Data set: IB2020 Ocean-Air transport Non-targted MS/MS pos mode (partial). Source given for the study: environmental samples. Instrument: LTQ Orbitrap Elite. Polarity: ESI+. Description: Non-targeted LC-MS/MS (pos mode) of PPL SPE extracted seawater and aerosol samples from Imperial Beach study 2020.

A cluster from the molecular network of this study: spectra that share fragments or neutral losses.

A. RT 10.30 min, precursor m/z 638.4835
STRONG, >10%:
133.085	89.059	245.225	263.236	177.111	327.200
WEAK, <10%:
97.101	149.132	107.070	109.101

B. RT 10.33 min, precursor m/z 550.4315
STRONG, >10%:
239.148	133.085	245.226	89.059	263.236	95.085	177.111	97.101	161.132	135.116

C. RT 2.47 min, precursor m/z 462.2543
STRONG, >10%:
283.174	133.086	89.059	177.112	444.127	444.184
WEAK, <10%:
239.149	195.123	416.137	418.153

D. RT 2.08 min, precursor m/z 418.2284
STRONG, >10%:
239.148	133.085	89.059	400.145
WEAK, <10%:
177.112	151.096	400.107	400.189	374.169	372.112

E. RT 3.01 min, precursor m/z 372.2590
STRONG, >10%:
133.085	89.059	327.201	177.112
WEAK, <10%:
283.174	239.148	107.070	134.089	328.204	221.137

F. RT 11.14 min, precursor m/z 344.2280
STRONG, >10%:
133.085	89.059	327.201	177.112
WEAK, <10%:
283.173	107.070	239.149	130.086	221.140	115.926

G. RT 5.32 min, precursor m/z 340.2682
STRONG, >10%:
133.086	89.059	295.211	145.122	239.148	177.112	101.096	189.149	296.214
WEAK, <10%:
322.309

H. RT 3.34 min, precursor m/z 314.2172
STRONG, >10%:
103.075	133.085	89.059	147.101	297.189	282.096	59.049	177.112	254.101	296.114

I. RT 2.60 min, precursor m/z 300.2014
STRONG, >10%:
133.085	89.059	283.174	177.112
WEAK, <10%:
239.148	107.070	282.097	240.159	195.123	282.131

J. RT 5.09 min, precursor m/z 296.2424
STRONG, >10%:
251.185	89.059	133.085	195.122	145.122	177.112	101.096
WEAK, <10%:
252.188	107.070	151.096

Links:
E - F: 28.031 (+C2H4)
F - I: 44.027 (+C2H4O)
E - G: 31.991 (+O2)
E - J: 76.017 (+C2H4O3)
A - E: 266.224 (+C17H30O2)
C - I: 162.053 (+C6H10O5)
H - I: 14.016 (+CH2)
A - B: 88.052 (+C4H8O2)
C - D: 44.026 (+C2H4O)

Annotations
F: heptaethylene glycol, OCCOCCOCCOCCOCCOCCOCCO; C14H30O8, [M+NH4]+. No standard was run. Class: Organooxygen compounds.
E: Likely formula C16H34O8 ([M+NH4]+, ion C16H38NO8+). Class: Organooxygen compounds. Confidence 0.94.
I: Hexaethylene glycol, OCCOCCOCCOCCOCCOCCO; C12H26O7, [M+NH4]+. No standard was run. Confidence 0.92.
G: Likely formula C16H34O6 ([M+NH4]+, ion C16H38NO6+). Confidence 0.97.
J: Likely formula C14H30O5 ([M+NH4]+, ion C14H34NO5+).
A: Likely formula C33H64O10 ([M+NH4]+, ion C33H68NO10+).
C: Likely formula C18H36O12 ([M+NH4]+, ion C18H40NO12+). Class: Organooxygen compounds.
H: The ion is C13H32NO7+. Another ion of the same compound would help confirm this. Confidence 0.94.
B: Likely formula C29H56O8 ([M+NH4]+, ion C29H60NO8+). Confidence 0.98.
D: Likely formula C16H32O11 ([M+NH4]+, ion C16H36NO11+). Class: Organooxygen compounds.
